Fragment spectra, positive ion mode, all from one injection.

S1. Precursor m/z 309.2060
111.0805/100 (C7H11O+); 155.1068/89 (C9H15O2+);
309.2056/56 (precursor); 291.1949/49 (C18H27O3+ (H2O lost));
137.0961/35 (C9H13O+); 113.0962/31 (C7H13O+);
95.0856/23 (C7H11+); 97.0649/19 (C6H9O+);
273.1847/14 (C18H25O2+ (2 H2O lost)); 109.1012/13 (C8H13+);
139.0753/13 (C8H11O2+); 215.1433/13 (C15H19O+ (C3H10O3 lost));
93.0699/12 (C7H9+); 135.1168/12 (C10H15+)
Interpretation: The ion is C18H29O4+. RT = 6.6 min

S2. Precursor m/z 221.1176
161.0963/100 (C11H13O+ (C2H4O2 lost)); 165.0548/55 (C9H9O3+ (C4H8 lost));
203.1067/51 (C13H15O2+ (H2O lost)); 85.0286/39 (C4H5O2+);
137.0962/27 (C9H13O+ (C4H4O2 lost)); 221.1174/20 (precursor);
163.0755/15 (C10H11O2+ (C3H6O lost)); 83.0493/15 (C5H7O+);
137.0602/4; 133.1013/4
Interpretation: The ion is C13H17O3+. RT = 6.6 min

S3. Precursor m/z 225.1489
121.1013/100 (C9H13+); 207.1382/33 (C13H19O2+ (H2O lost));
225.1487/15 (precursor); 161.1326/12 (C12H17+ (CH2O2 + H2O lost));
179.1432/8 (C12H19O+ (CH2O2 lost)); 149.0962/6 (C10H13O+ (C3H8O2 lost))
Interpretation: Likely formula C13H20O3 ([M+H]+, ion C13H21O3+). RT = 6.6 min

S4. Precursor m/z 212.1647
212.1647/100 (precursor); 166.1591/82 (C11H20N+ (CH2O2 lost));
149.1326/62 (C11H17+ (CH5NO2 lost)); 83.0856/30 (C6H11+);
81.0701/24 (C6H9+); 93.0699/23 (C7H9+);
167.1431/21 (C11H19O+ (CH3NO lost)); 107.0855/20 (C8H11+);
121.1011/15 (C9H13+ (C3H9NO2 lost)); 154.1227/14 (C9H16NO+ (C3H6O lost));
97.0648/14 (C6H9O+); 194.1539/13 (C12H20NO+ (H2O lost));
184.1696/13 (C11H22NO+ (CO lost)); 111.0806/12 (C7H11O+)
Interpretation: The ion is C12H22NO2+. RT = 6.6 min

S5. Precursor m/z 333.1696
333.1694/100 (precursor); 315.1588/44 (C19H23O4+ (H2O lost));
287.1633/31 (C18H23O3+ (CH2O2 lost)); 269.1535/29 (C18H21O2+ (CH2O2 + H2O lost));
297.1487/22 (C19H21O3+ (2 H2O lost)); 315.1961/18;
227.1427/16 (C16H19O+); 297.1841/14;
213.1275/14 (C15H17O+); 185.1320/14 (C14H17+);
271.1693/13 (C18H23O2+ (CH2O3 lost)); 273.1486/13 (C17H21O3+ (C2H4O2 lost));
109.0650/13 (C7H9O+); 145.1016/13 (C11H13+)
Interpretation: The ion is C19H25O5+. RT = 6.6 min

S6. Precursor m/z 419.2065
419.2079/100 (precursor); 401.1963/19 (C23H29O6+ (H2O lost));
383.1857/13 (C23H27O5+ (2 H2O lost)); 119.0857/11 (C9H11+);
109.0648/9 (C7H9O+); 147.0810/9 (C10H11O+);
121.1014/9 (C9H13+); 145.1014/9 (C11H13+);
149.0961/9 (C10H13O+); 355.1914/8 (C22H27O4+ (CH2O2 + H2O lost));
187.1119/8 (C13H15O+); 159.1170/8 (C12H15+);
337.1791/8 (C22H25O3+ (CH6O4 lost)); 133.1013/7 (C10H13+)
Interpretation: Likely formula C23H30O7 ([M+H]+, ion C23H31O7+). RT = 6.7 min

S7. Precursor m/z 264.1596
264.1590/100 (precursor); 222.1492/20 (C13H20NO2+ (C2H2O lost));
192.1021/17 (C11H14NO2+ (C4H8O lost)); 109.0285/16 (C6H5O2+);
150.0915/10 (C9H12NO+); 236.1651/9 (C14H22NO2+ (CO lost));
110.0318/8; 210.1124/7 (C11H16NO3+ (C4H6 lost));
204.1379/7 (C13H18NO+ (C2H4O2 lost)); 105.0701/6 (C8H9+);
247.1325/4 (C15H19O3+ (NH3 lost)); 246.1499/3 (C15H20NO2+ (H2O lost));
194.1543/3 (C12H20NO+ (C3H2O2 lost)); 187.1117/2 (C13H15O+ (C2H7NO2 lost))
Interpretation: The ion is C15H22NO3+. RT = 6.7 min

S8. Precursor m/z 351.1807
351.1783/100 (precursor); 333.1693/63 (C19H25O5+ (H2O lost));
287.1637/36 (C18H23O3+ (CH2O2 + H2O lost)); 315.1586/32 (C19H23O4+ (2 H2O lost));
305.1747/25 (C18H25O4+ (CH2O2 lost)); 333.2066/24;
269.1535/20 (C18H21O2+ (CH6O4 lost)); 334.1727/18;
315.1955/18; 107.0856/18 (C8H11+);
157.1014/17 (C12H13+); 259.1335/17 (C16H19O3+ (C3H8O3 lost));
185.1329/17 (C14H17+); 133.1012/17 (C10H13+)
Interpretation: The ion is C19H27O6+. RT = 6.7 min

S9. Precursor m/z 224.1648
224.1648/100 (precursor); 206.1542/78 (C13H20NO+ (H2O lost));
164.1070/33 (C10H14NO+ (C3H8O lost)); 178.1216/6;
163.0996/5; 152.1072/4 (C9H14NO+ (C4H8O lost));
150.0916/4 (C9H12NO+ (C4H10O lost)); 166.0946/3;
206.1232/3; 180.1381/2;
136.0760/2
Interpretation: The ion is C13H22NO2+. RT = 6.7 min

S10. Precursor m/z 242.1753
224.1647/100 (C13H22NO2+ (H2O lost)); 206.1541/37 (C13H20NO+ (2 H2O lost));
164.1070/10 (C10H14NO+ (C3H10O2 lost)); 181.1224/7 (C11H17O2+ (C2H7NO lost));
111.0440/4 (C6H7O2+)
Interpretation: Likely formula C13H23NO3 ([M+H]+, ion C13H24NO3+). RT = 6.7 min

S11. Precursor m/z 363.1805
363.1795/100 (precursor); 345.1702/56 (C20H25O5+ (H2O lost));
299.1641/34 (C19H23O3+ (CH2O2 + H2O lost)); 327.1586/26 (C20H23O4+ (2 H2O lost));
317.1744/19 (C19H25O4+ (CH2O2 lost)); 257.1544/19 (C17H21O2+);
303.1588/18 (C18H23O4+ (C2H4O2 lost)); 157.1009/17 (C12H13+);
185.1323/16 (C14H17+); 285.1478/15 (C18H21O3+ (C2H6O3 lost));
281.1539/15 (C19H21O2+ (CH6O4 lost)); 271.1700/15 (C18H23O2+ (C2H4O4 lost));
171.1170/15 (C13H15+); 239.1438/14 (C17H19O+)
Interpretation: The ion is C20H27O6+. RT = 6.7 min

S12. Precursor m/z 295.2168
295.2165/100 (precursor); 148.1122/19 (C10H14N+);
91.0543/10 (C7H7+); 117.0699/10 (C9H9+);
202.1464/6 (C13H18N2+•); 203.1559/3;
168.1750/3 (C11H22N+); 231.1386/3;
277.1428/3; 134.0965/2 (C9H12N+);
111.0918/2 (C6H11N2+); 249.1477/2;
259.1329/1; 259.1689/1
Interpretation: The ion is C20H27N2+. RT = 6.7 min

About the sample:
Source given for the study: environmental samples
Instrument: Q Exactive
Material: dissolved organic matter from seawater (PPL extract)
Extract: solid phase extraction (PPL), methanol
Method: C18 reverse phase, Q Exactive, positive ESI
Dataset: Lab ETNP 2017 and 2018
MassIVE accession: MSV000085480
